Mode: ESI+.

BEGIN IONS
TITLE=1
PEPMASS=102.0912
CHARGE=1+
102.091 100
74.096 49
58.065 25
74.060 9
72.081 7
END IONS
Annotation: Fragments: 74.096 C4H12N+, 74.060 C3H8NO+, 72.081 C4H10N+, 58.065 C3H8N+. Ion formula C5H12NO+; adduct and structure open. Retention 13.7 min.

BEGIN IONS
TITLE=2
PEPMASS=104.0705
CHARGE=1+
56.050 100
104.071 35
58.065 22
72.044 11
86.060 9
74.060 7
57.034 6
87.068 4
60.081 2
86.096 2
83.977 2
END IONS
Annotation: Ion formula C4H10NO2+; adduct and structure open. May be an in-source fragment. Retention 13.7 min.

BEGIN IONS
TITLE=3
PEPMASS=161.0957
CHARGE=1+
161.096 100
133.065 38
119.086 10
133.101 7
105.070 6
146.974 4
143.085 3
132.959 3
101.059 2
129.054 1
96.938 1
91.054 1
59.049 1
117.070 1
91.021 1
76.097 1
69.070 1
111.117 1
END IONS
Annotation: Assigned ions: 133.065 C9H9O+, 119.086 C9H11+. Ion formula C11H13O+; adduct and structure open. Retention 13.7 min.

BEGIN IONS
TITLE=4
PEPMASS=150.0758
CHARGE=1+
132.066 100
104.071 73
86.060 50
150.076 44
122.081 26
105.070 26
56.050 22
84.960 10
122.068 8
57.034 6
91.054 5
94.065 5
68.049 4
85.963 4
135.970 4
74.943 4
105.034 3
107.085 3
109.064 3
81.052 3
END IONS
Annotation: Peaks explained: 132.066 C5H10NO3+, 104.071 C4H10NO2+, 86.060 C4H8NO+. Ion C5H12NO4+, likely [M+H]+ of C5H11NO4; structure open. Retention 13.7 min.
Ranked candidates for C5H11NO4 [M+H]+: N-[1,3-dihydroxy-2-(hydroxymethyl)propan-2-yl]formamide, O=CNC(CO)(CO)CO: 0.48 | N-(2,3,4-trihydroxybutyl)formamide, O=CNCC(O)C(O)CO: 0.10 | not listed: 0.42

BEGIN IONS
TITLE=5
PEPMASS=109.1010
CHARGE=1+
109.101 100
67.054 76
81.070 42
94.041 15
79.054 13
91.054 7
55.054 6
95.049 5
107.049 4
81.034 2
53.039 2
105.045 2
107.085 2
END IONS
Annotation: Fragment formulas: 81.070 C6H9+, 79.054 C6H7+, 67.054 C5H7+. Ion formula C8H13+; adduct and structure open. Retention 13.7 min.

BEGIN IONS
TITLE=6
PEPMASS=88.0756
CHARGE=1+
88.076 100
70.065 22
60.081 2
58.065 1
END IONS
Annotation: Fragments: 70.065 C4H8N+, 60.081 C3H10N+. Ion C4H10NO+, likely [M+H]+ of C4H9NO; structure open. Retention 13.7 min.
Ranked candidates for C4H9NO [M+H]+: 2-(1-Aziridinyl)ethanol, OCCN1CC1: 0.34 | 3-aminobut-3-en-2-ol, C=C(N)C(C)O: 0.09 | (1-methylaziridin-2-yl)methanol, CN1CC1CO: 0.08 | not listed: 0.49

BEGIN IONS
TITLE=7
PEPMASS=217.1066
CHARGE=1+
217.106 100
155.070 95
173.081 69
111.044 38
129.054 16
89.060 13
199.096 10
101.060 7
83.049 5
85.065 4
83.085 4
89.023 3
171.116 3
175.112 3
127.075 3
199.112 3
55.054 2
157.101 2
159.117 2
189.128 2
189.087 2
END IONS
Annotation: Assigned ions: 173.081 C8H13O4+, 155.070 C8H11O3+. Ion formula C10H17O5+; adduct and structure open. Retention 13.8 min.

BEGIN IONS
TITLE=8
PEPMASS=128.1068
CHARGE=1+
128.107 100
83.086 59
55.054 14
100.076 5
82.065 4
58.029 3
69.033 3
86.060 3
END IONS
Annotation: Ion formula C7H14NO+; adduct and structure open. Retention 13.8 min.

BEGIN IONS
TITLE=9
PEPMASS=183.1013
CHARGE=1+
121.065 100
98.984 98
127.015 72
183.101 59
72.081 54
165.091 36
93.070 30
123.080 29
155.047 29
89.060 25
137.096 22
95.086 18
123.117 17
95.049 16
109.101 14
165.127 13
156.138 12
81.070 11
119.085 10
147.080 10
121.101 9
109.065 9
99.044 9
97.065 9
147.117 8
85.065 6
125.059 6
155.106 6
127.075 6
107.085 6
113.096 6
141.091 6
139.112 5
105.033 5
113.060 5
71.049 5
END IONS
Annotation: Main product ions: 165.091 C10H13O2+, 137.096 C9H13O+, 123.080 C8H11O+, 121.065 C8H9O+, 93.070 C7H9+, 89.060 C4H9O2+. Ion C10H15O3+, likely [M+H]+ of C10H14O3; structure open. Retention 13.8 min.

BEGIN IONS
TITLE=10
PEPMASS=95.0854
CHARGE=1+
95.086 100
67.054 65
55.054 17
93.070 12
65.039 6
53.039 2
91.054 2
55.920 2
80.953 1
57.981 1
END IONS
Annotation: Fragments: 67.054 C5H7+, 55.054 C4H7+. Ion formula C7H11+; adduct and structure open. Retention 13.8 min.

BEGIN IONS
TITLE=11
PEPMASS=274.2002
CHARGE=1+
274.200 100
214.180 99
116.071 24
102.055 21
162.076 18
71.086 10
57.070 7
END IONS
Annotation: Peaks explained: 214.180 C12H24NO2+, 116.071 C5H10NO2+. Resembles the [M+H]+ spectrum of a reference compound (CCCCCCCCNC(CC(=O)O)C(=O)O, m/z 246.1700); the precursor differs by +C2H4. That gives C14H27NO4 ([M+H]+). The link is tentative. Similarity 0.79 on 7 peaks. Retention 13.8 min.

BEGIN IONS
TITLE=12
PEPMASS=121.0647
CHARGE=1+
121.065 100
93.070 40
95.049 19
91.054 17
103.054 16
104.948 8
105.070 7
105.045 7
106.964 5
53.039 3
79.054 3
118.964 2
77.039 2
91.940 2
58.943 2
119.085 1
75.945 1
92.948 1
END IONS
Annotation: Fragment formulas: 103.054 C8H7+, 95.049 C6H7O+, 93.070 C7H9+, 91.054 C7H7+, 79.054 C6H7+, 53.039 C4H5+. Ion formula C8H9O+; adduct and structure open. Retention 13.8 min.

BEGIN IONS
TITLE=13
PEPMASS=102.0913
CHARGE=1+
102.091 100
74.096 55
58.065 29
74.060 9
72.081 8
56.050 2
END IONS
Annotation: Fragments: 74.096 C4H12N+, 58.065 C3H8N+. Ion formula C5H12NO+; adduct and structure open. Retention 13.8 min.

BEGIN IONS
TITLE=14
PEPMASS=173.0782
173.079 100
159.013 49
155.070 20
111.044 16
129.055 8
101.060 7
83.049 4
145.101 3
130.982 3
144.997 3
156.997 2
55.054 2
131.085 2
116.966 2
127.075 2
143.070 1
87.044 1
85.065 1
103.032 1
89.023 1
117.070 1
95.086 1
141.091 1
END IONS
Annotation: Not annotated. Retention 13.8 min.

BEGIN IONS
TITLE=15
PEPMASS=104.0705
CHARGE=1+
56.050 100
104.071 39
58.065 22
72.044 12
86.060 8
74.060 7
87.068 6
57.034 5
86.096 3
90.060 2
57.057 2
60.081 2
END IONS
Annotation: Assigned ions: 58.065 C3H8N+, 56.050 C3H6N+. Ion formula C4H10NO2+; adduct and structure open. Retention 13.9 min.

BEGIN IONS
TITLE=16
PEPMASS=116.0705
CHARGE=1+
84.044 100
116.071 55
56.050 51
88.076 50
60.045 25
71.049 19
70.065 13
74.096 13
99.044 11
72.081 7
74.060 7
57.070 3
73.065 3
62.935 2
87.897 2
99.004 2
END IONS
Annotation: Fragment formulas: 88.076 C4H10NO+, 84.044 C4H6NO+, 56.050 C3H6N+. Ion formula C5H10NO2+; adduct and structure open. Retention 13.9 min.

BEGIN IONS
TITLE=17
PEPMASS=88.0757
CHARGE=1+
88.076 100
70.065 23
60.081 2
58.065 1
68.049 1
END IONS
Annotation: Fragment formulas: 70.065 C4H8N+, 60.081 C3H10N+. Ion C4H10NO+, likely [M+H]+ of C4H9NO; structure open. Retention 13.9 min.
Ranked candidates for C4H9NO [M+H]+: Morpholine, C1COCCN1: 0.11 | 2-(1-Aziridinyl)ethanol, OCCN1CC1: 0.06 | not listed: 0.83

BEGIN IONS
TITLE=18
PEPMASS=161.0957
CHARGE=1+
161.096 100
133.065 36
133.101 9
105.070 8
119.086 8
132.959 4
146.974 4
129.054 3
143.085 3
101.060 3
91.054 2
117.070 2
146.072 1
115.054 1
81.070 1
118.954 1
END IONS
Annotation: Fragment formulas: 143.085 C11H11+, 133.101 C10H13+, 133.065 C9H9O+, 119.086 C9H11+, 105.070 C8H9+, 91.054 C7H7+. Ion formula C11H13O+; adduct and structure open. Retention 13.9 min.

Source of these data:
Instrument: Q Exactive HF
Extract: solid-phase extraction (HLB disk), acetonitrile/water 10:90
Setting: river, Luxembourg monitoring
Method: LC-HRMS Q Exactive HF, positive mode
Material: river surface water
Data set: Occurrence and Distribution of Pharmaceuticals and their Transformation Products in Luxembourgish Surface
